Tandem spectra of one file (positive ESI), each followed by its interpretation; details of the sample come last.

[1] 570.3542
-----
1. (60.0814, 8) (C3H10N+)
2. (71.0735, 4)
3. (86.0968, 41) (C5H12N+)
4. (98.9845, 5) (H4O4P+)
5. (104.1072, 32) (C5H14NO+)
6. (124.9999, 24) (C2H6O4P+)
7. (184.0732, 100) (C5H15NO4P+)
8. (385.2731, 6)
9. (511.1588, 4)
10. (570.3553, 14) (precursor)
-----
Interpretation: Level 3: LPC 22:5 | C30H52NO7P | [M+H]+. Retention time: 2.9 min.

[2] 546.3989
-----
1. (57.0706, 30) (C4H9+)
2. (71.0861, 52) (C5H11+)
3. (85.1016, 27) (C6H13+)
4. (89.0601, 100)
5. (104.1073, 69)
6. (121.0649, 41) (C8H9O+)
7. (133.0860, 63)
8. (291.2313, 30) (C19H31O2+)
9. (403.2319, 37) (C20H35O8+)
10. (529.3732, 47) (C29H53O8+ (NH3 lost))
-----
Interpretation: The ion is C29H56NO8+. (p = 0.98). Retention time: 3.0 min.

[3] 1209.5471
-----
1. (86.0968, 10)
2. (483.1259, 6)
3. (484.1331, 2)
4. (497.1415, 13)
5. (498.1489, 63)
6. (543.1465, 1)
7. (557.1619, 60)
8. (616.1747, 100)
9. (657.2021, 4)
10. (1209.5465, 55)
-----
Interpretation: No confident match or formula. Retention time: 3.0 min.

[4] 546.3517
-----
1. (57.0706, 18) (C4H9+)
2. (71.0861, 29) (C5H11+)
3. (86.0969, 23) (C5H12N+)
4. (89.0601, 42)
5. (104.1073, 100) (C5H14NO+)
6. (121.0648, 20) (C8H9O+)
7. (133.0858, 27)
8. (487.2790, 35) (C23H45NaO7P+ (C3H9N lost))
9. (529.3731, 21)
10. (546.3499, 35) (precursor)
-----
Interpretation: Lipid LPC 18:0 (C26H54NO7P, [M+Na]+); chains and positions are not fixed. (p = 0.93). Retention time: 3.0 min.

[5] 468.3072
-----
1. (57.0706, 19) (C4H9+)
2. (62.0607, 29) (C2H8NO+)
3. (71.0861, 14) (C5H11+)
4. (104.1073, 9) (C5H14NO+)
5. (184.0731, 11) (C5H15NO4P+)
6. (296.2941, 14) (C19H38NO+)
7. (327.2887, 100) (C20H39O3+)
8. (452.0693, 13)
9. (453.0774, 12)
10. (466.0840, 11)
-----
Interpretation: The ion is C22H47NO7P+. Class: Glycerophospholipids. (p = 1.00). Retention time: 3.0 min.

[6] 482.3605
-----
1. (57.0706, 2) (C4H9+)
2. (60.0814, 11) (C3H10N+)
3. (71.0735, 4)
4. (86.0968, 28) (C5H12N+)
5. (98.9845, 3)
6. (104.1072, 100) (C5H14NO+)
7. (124.9998, 16) (C2H6O4P+)
8. (184.0732, 20) (C5H15NO4P+)
9. (341.3000, 2)
10. (482.3601, 32) (precursor)
-----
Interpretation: C24H52NO6P, seen as [M+H]+: LPC O-16:0. Retention time: 2.9 min.

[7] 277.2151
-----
1. (67.0548, 31) (C5H7+)
2. (79.0547, 65) (C6H7+)
3. (81.0704, 41) (C6H9+)
4. (91.0546, 32) (C7H7+)
5. (93.0702, 97) (C7H9+)
6. (95.0859, 28) (C7H11+)
7. (107.0857, 46) (C8H11+)
8. (121.1012, 45) (C9H13+)
9. (135.1168, 37) (C10H15+)
10. (277.2155, 100) (precursor)
-----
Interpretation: The ion is C18H29O2+. (p = 1.00). Retention time: 2.9 min.

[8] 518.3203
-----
1. (57.0705, 5) (C4H9+)
2. (60.0814, 4) (C3H10N+)
3. (71.0735, 3)
4. (71.0860, 3) (C5H11+)
5. (86.0969, 22) (C5H12N+)
6. (104.1073, 100) (C5H14NO+)
7. (146.9816, 16) (C2H5NaO4P+)
8. (313.2731, 8) (C19H37O3+)
9. (459.2474, 42) (C21H41NaO7P+ (C3H9N lost))
10. (518.3210, 41) (precursor)
-----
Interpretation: LPC 16:0, C24H50NO7P, [M+Na]+ (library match). Retention time: 2.9 min.

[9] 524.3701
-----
1. (60.0814, 12) (C3H10N+)
2. (71.0735, 4)
3. (86.0968, 42) (C5H12N+)
4. (98.9844, 3)
5. (104.1073, 60) (C5H14NO+)
6. (124.9999, 25) (C2H6O4P+)
7. (184.0732, 100) (C5H15NO4P+)
8. (339.2885, 3)
9. (506.3603, 5) (C26H53NO6P+ (H2O lost))
10. (524.3710, 28) (precursor)
-----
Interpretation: LPC 18:0, C26H54NO7P, [M+H]+; lysophosphatidylcholine by its class-specific fragments. Branching and the place of the chain on the backbone are not determined. Retention time: 3.0 min.

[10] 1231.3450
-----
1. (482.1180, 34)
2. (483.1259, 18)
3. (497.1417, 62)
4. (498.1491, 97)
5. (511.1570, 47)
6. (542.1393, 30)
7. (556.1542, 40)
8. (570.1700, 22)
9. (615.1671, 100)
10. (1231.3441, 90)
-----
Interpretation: Unknown. Retention time: 3.0 min.

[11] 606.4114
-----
1. (60.0815, 6) (C3H10N+)
2. (71.0735, 3)
3. (86.0968, 33) (C5H12N+)
4. (98.9844, 3)
5. (104.1073, 3)
6. (124.9999, 22) (C2H6O4P+)
7. (184.0732, 100) (C5H15NO4P+)
8. (606.4130, 11) (precursor)
-----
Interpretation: Likely formula C31H60NO8P ([M+H]+, ion C31H61NO8P+). Class: Glycerophospholipids. (p = 0.97). Retention time: 3.0 min.

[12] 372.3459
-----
1. (55.0549, 64) (C4H7+)
2. (57.0706, 50) (C4H9+)
3. (67.0548, 44) (C5H7+)
4. (69.0705, 100) (C5H9+)
5. (81.0704, 79) (C6H9+)
6. (83.0860, 81) (C6H11+)
7. (95.0859, 71) (C7H11+)
8. (97.1015, 77) (C7H13+)
9. (319.2989, 55)
10. (354.3363, 48)
-----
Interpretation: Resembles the [M+H]+ spectrum of FA 22:1 amide (m/z 338.3417); the precursor differs by +H2O2. Likely C22H45NO3, observed as [M+H]+. Treat the relationship as a lead only. Retention time: 3.0 min.

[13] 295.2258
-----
1. (67.0548, 39) (C5H7+)
2. (69.0705, 24) (C5H9+)
3. (79.0547, 32) (C6H7+)
4. (81.0340, 35) (C5H5O+)
5. (81.0703, 39) (C6H9+)
6. (93.0702, 38) (C7H9+)
7. (95.0495, 24) (C6H7O+)
8. (151.1116, 26) (C10H15O+)
9. (179.1429, 32) (C12H19O+)
10. (277.2156, 100) (C18H29O2+ (H2O lost))
-----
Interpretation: The ion is C18H31O3+. (p = 1.00). Retention time: 3.0 min.

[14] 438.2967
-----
1. (55.0549, 9)
2. (57.0705, 9)
3. (69.0704, 11)
4. (83.0859, 7) (C6H11+)
5. (84.0812, 28) (C5H10N+)
6. (155.0104, 9) (C3H8O5P+)
7. (266.2837, 100) (C18H36N+)
8. (284.2941, 49) (C18H38NO+)
9. (420.2867, 36) (C21H43NO5P+ (H2O lost))
10. (438.2971, 83) (precursor)
-----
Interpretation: C21H44NO6P, [M+H]+: LPE O-16:1 or an isomer (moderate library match). Retention time: 3.0 min.

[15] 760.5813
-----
1. (60.0814, 6) (C3H10N+)
2. (70.0657, 1)
3. (71.0735, 3)
4. (86.0968, 31) (C5H12N+)
5. (98.9845, 3)
6. (104.1072, 2)
7. (110.0715, 2)
8. (124.9998, 20) (C2H6O4P+)
9. (184.0732, 100) (C5H15NO4P+)
10. (760.5815, 2) (precursor)
-----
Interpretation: Fragments are those of a phosphatidylcholine. Mass fits PC 34:1, C42H82NO8P, as [M+H]+. Sum composition; the individual chains are not resolved. Retention time: 2.9 min.

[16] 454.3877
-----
1. (57.0342, 4)
2. (57.0706, 5) (C4H9+)
3. (60.0815, 11) (C3H10N+)
4. (62.0607, 3)
5. (71.0861, 3)
6. (83.0860, 3)
7. (85.0288, 100) (C4H5O2+)
8. (95.0860, 3)
9. (313.2734, 14) (C19H37O3+)
10. (454.3885, 69) (precursor)
-----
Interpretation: Level 3: CAR 20:1 | C27H51NO4 | [M+H]+. Double-bond position and branching are not determined. Retention time: 3.0 min.

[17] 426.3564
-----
1. (55.0550, 2)
2. (57.0342, 2)
3. (60.0814, 11) (C3H10N+)
4. (69.0704, 2)
5. (81.0705, 2)
6. (83.0860, 2)
7. (85.0288, 100) (C4H5O2+)
8. (144.1017, 2)
9. (367.2839, 2)
10. (426.3570, 72) (precursor)
-----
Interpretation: The ion is C25H48NO4+. (p = 1.00). Retention time: 2.9 min.

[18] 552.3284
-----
1. (57.0706, 18) (C4H9+)
2. (71.0497, 43) (C4H7O+)
3. (71.0861, 13) (C5H11+)
4. (87.0445, 33) (C4H7O2+)
5. (99.0444, 15) (C5H7O2+)
6. (115.0391, 20) (C5H7O3+)
7. (189.0757, 35) (C8H13O5+)
8. (266.2837, 18) (C18H36N+)
9. (364.2606, 54) (C18H39NO4P+)
10. (411.3099, 100) (C24H43O5+)
-----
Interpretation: The ion is C26H51NO9P+. (p = 0.97). Retention time: 3.0 min.

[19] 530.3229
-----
1. (57.0342, 26) (C3H5O+)
2. (67.0549, 42) (C5H7+)
3. (79.0548, 29) (C6H7+)
4. (81.0704, 33) (C6H9+)
5. (91.0546, 37) (C7H7+)
6. (93.0703, 28) (C7H9+)
7. (95.0859, 24) (C7H11+)
8. (103.0393, 36) (C4H7O3+)
9. (389.2656, 23)
10. (389.3044, 100) (C25H41O3+)
-----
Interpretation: Fragments are those of a lysophosphatidylethanolamine. Mass fits LPE 22:4, C27H48NO7P, as [M+H]+. Retention time: 3.0 min.

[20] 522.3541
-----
1. (60.0814, 6) (C3H10N+)
2. (71.0735, 2)
3. (86.0968, 29) (C5H12N+)
4. (98.9844, 2)
5. (104.1073, 7) (C5H14NO+)
6. (124.9999, 20) (C2H6O4P+)
7. (184.0732, 100) (C5H15NO4P+)
8. (337.2724, 1)
9. (504.3441, 1)
10. (522.3550, 6) (precursor)
-----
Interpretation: [M+H]+ of LPC 18:1, C26H52NO7P (rule-based lipid annotation). Retention time: 2.9 min.

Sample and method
Organism or sample type: Golden Syrian hamster
Acquired on: Q Exactive Plus
Health: uninfected
Treatment: antibiotics
Method: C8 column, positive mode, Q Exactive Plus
Material: spleen
Study: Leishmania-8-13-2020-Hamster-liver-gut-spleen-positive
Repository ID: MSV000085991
